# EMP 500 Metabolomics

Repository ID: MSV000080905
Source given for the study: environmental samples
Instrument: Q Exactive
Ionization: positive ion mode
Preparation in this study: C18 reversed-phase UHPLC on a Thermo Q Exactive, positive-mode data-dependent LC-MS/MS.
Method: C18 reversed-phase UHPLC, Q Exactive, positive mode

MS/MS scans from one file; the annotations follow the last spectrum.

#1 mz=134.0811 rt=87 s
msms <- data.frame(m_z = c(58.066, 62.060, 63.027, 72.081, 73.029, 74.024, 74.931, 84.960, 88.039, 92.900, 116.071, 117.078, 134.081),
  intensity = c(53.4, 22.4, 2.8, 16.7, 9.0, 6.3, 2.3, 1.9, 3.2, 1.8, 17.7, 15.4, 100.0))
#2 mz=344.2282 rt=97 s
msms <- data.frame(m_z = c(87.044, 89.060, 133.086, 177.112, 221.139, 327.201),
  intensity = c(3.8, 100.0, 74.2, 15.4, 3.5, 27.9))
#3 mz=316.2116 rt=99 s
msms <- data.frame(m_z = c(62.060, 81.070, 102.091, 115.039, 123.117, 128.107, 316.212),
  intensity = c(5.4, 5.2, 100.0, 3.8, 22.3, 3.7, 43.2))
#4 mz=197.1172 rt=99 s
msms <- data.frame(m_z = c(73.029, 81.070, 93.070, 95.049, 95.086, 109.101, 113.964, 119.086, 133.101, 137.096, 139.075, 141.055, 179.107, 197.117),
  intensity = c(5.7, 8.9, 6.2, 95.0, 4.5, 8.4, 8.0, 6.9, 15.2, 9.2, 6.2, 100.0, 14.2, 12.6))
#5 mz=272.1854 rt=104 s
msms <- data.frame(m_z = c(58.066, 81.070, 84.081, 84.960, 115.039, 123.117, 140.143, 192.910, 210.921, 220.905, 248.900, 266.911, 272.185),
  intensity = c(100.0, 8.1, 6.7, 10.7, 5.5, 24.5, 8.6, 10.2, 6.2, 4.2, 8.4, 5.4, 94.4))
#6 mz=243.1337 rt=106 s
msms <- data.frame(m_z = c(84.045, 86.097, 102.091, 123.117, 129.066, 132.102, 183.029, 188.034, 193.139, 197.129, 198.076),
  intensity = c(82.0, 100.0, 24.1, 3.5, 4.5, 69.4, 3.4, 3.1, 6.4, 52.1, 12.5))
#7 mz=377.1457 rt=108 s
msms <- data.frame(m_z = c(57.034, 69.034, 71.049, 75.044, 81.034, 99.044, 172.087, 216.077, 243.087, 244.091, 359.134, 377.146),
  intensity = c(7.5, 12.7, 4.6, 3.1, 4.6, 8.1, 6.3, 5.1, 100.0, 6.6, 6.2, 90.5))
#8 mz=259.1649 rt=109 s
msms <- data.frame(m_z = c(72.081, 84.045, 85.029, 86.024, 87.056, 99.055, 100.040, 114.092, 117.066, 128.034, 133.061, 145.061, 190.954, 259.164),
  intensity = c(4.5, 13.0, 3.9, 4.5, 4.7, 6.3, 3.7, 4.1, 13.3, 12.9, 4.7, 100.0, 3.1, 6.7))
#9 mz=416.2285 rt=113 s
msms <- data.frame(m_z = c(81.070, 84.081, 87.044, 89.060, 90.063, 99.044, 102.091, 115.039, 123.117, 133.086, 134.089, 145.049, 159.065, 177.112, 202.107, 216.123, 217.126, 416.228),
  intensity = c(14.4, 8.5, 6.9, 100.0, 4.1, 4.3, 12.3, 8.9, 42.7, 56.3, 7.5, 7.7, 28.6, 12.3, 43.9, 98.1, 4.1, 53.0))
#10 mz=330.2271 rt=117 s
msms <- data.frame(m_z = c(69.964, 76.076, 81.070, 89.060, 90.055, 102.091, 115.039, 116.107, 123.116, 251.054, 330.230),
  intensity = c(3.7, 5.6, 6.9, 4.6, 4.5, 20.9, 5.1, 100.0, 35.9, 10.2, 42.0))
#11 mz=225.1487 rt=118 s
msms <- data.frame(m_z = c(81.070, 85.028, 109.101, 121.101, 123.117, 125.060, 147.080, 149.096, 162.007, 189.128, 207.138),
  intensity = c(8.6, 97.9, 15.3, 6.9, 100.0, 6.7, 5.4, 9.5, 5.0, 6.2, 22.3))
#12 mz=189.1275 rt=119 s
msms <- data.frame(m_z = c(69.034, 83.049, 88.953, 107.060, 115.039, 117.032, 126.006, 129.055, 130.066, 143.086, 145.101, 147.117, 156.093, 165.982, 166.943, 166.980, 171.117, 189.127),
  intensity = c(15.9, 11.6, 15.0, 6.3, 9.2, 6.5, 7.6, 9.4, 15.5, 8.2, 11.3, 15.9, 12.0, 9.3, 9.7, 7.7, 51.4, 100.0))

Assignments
1 (134.0811): Ion formula C5H12NO3+; adduct and structure open.
Fragment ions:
m/z 134.081 precursor
m/z 116.071 C5H10NO2+ (H2O lost)
m/z 88.039 C3H6NO2+ (C2H6O lost)
m/z 74.024 C2H4NO2+ (C3H8O lost)
m/z 73.029 C3H5O2+ (C2H7NO lost)
m/z 72.081 C4H10N+ (CH2O3 lost)
m/z 62.060 C2H8NO+ (C3H4O2 lost)
m/z 58.066 C3H8N+ (C2H4O3 lost)
2 (344.2282): heptaethylene glycol, OCCOCCOCCOCCOCCOCCOCCO; C14H30O8, [M+NH4]+. No standard was run.
Fragment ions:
m/z 327.201 C14H31O8+ (NH3 lost)
m/z 177.112 C8H17O4+ (*CCOCCOCCOCCO)
m/z 133.086 C6H13O3+ (*CCOCCOCCO)
m/z 89.060 C4H9O2+ (*CCOCCO)
Ranked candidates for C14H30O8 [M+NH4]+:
heptaethylene glycol, OCCOCCOCCOCCOCCOCCOCCO: 96%
something else: 4%
3 (316.2116): Likely formula C16H29NO5 ([M+H]+, ion C16H30NO5+).
Fragment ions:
m/z 316.212 precursor
m/z 123.117 C9H15+ (C7H15NO5 lost)
m/z 102.091 C5H12NO+
m/z 81.070 C6H9+
m/z 62.060 C2H8NO+
Ranked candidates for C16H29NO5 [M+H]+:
COC(=O)CCC(=O)OCCN1C(C)(C)CC(O)CC1(C)C: 11%
CC1(C)CC(OC(=O)CCCC(=O)O)CC(C)(C)N1CCO (in silico): 3%
COC(=O)CCC(=O)OC1CC(C)(C)N(CCO)C(C)(C)C1 (in silico): 3%
something else: 83%
4 (197.1172): Ion formula C11H17O3+; adduct and structure open.
Fragment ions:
m/z 197.117 precursor
m/z 179.107 C11H15O2+ (H2O lost)
m/z 141.055 C7H9O3+ (C4H8 lost)
m/z 139.075 C8H11O2+ (C3H6O lost)
m/z 137.096 C9H13O+ (C2H4O2 lost)
m/z 133.101 C10H13+ (CH2O2 + H2O lost)
m/z 119.086 C9H11+ (C2H6O3 lost)
m/z 109.101 C8H13+ (C3H4O3 lost)
m/z 95.086 C7H11+ (C4H6O3 lost)
m/z 95.049 C6H7O+ (C5H10O2 lost)
m/z 93.070 C7H9+ (C4H8O3 lost)
m/z 81.070 C6H9+ (C5H8O3 lost)
m/z 73.029 C3H5O2+ (C8H12O lost)
5 (272.1854): Likely formula C14H25NO4 ([M+H]+, ion C14H26NO4+).
Fragment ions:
m/z 272.185 precursor
m/z 140.143 C9H18N+ (C5H8O4 lost)
m/z 123.117 C9H15+ (C5H11NO4 lost)
m/z 115.039 C5H7O3+ (C9H19NO lost)
m/z 84.081 C5H10N+ (C9H16O4 lost)
m/z 81.070 C6H9+ (C8H17NO4 lost)
m/z 58.066 C3H8N+
Ranked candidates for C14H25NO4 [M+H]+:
COC(=O)CCC(=O)OC1CC(C)(C)NC(C)(C)C1: 30%
CC1(C)CC(OC(=O)CCCC(=O)O)CC(C)(C)N1: 28%
CC(CC(=O)OC1CC(C)(C)NC(C)(C)C1)C(=O)O: 4%
something else: 38%
6 (243.1337): Ion formula C11H19N2O4+; adduct and structure open. Likely class: Carboxylic acids and derivatives.
Fragment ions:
m/z 198.076 C9H12NO4+ (C2H7N lost)
m/z 197.129 C10H17N2O2+ (CH2O2 lost)
m/z 132.102 C6H14NO2+ (C5H5NO2 lost)
m/z 129.066 C5H9N2O2+ (C6H10O2 lost)
m/z 102.091 C5H12NO+ (C6H7NO3 lost)
m/z 86.097 C5H12N+ (C6H7NO4 lost)
m/z 84.045 C4H6NO+ (C7H13NO3 lost)
Ranked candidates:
Pyroglutamylleucine, CC(C)CC(NC(=O)C1CCC(=O)N1)C(=O)O as [M+H]+: 22%
CC(C)CC1NC(=O)C(CCC(=O)O)NC1=O as [M+H]+: 11%
Glu-Leu, CC(C)CC(NC(=O)C(N)CCC(=O)O)C(=O)O as [M+H-H2O]+: 6%
PyroglutamylIsoleucine, CCC(C)C(NC(=O)C1CCC(=O)N1)C(=O)O as [M+H]+: 4%
something else: 57%
7 (377.1457): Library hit: Riboflavin; C17H20N4O6; [M+H]+; Cc1cc2nc3c(O)nc(=O)nc-3n(CC(O)C(O)C(O)CO)c2cc1C.
Fragment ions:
m/z 377.146 precursor
m/z 359.134 C17H19N4O5+ (H2O lost)
m/z 216.077 C11H10N3O2+ (C6H11NO4 lost)
m/z 172.087 C10H10N3+
m/z 99.044 C5H7O2+
m/z 81.034 C5H5O+
m/z 75.044 C3H7O2+
m/z 71.049 C4H7O+
m/z 69.034 C4H5O+
m/z 57.034 C3H5O+
8 (259.1649): Likely formula C12H22N2O4 ([M+H]+, ion C12H23N2O4+).
Fragment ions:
m/z 259.164 precursor
m/z 145.061 C5H9N2O3+ (C7H14O lost)
m/z 133.061 C4H9N2O3+ (C8H14O lost)
m/z 128.034 C5H6NO3+ (C7H17NO lost)
m/z 117.066 C4H9N2O2+ (C8H14O2 lost)
m/z 114.092 C6H12NO+ (C6H11NO3 lost)
m/z 99.055 C4H7N2O+ (C8H16O3 lost)
m/z 87.056 C3H7N2O+ (C9H16O3 lost)
m/z 86.024 C3H4NO2+ (C9H19NO2 lost)
m/z 84.045 C4H6NO+ (C8H17NO3 lost)
m/z 72.081 C4H10N+ (C8H13NO4 lost)
Ranked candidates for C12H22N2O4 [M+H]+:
CCCCCC(=O)CCNC(CC(N)=O)C(=O)O (in silico): 20%
something else: 80%
9 (416.2285): Likely formula C20H33NO8 ([M+H]+, ion C20H34NO8+).
Fragment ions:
m/z 416.228 precursor
m/z 216.123 C10H18NO4+
m/z 202.107 C9H16NO4+
m/z 177.112 C8H17O4+
m/z 159.065 C7H11O4+
m/z 145.049 C6H9O4+
m/z 133.086 C6H13O3+
m/z 123.117 C9H15+
m/z 115.039 C5H7O3+
m/z 102.091 C5H12NO+
m/z 99.044 C5H7O2+
m/z 89.060 C4H9O2+
m/z 87.044 C4H7O2+
m/z 84.081 C5H10N+
m/z 81.070 C6H9+
10 (330.2271): Likely formula C17H31NO5 ([M+H]+, ion C17H32NO5+). Likely class: Fatty Acyls.
Fragment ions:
m/z 330.230 precursor
m/z 123.116 C9H15+
m/z 116.107 C6H14NO+
m/z 115.039 C5H7O3+
m/z 102.091 C5H12NO+
m/z 90.055 C3H8NO2+
m/z 81.070 C6H9+
m/z 76.076 C3H10NO+
Ranked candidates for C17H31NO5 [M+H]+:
COCCN1C(C)(C)CC(OC(=O)CCCC(=O)O)CC1(C)C (in silico): 9%
COCCN1C(C)(C)CC(OC(=O)CCC(=O)OC)CC1(C)C (in silico): 6%
something else: 85%
11 (225.1487): Ion formula C13H21O3+; adduct and structure open.
Fragment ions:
m/z 207.138 C13H19O2+ (H2O lost)
m/z 189.128 C13H17O+ (2 H2O lost)
m/z 149.096 C10H13O+ (C3H8O2 lost)
m/z 147.080 C10H11O+ (C3H10O2 lost)
m/z 125.060 C7H9O2+ (C6H12O lost)
m/z 123.117 C9H15+ (C4H6O3 lost)
m/z 121.101 C9H13+ (C4H8O3 lost)
m/z 109.101 C8H13+ (C5H8O3 lost)
m/z 85.028 C4H5O2+ (C9H16O lost)
m/z 81.070 C6H9+ (C7H12O3 lost)
12 (189.1275): Ion formula C13H17O+; adduct and structure open.
Fragment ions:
m/z 189.127 precursor
m/z 171.117 C13H15+ (H2O lost)
m/z 156.093 C12H12+•
m/z 147.117 C11H15+ (C2H2O lost)
m/z 143.086 C11H11+ (C2H6O lost)
m/z 83.049 C5H7O+ (C8H10 lost)
m/z 69.034 C4H5O+ (C9H12 lost)
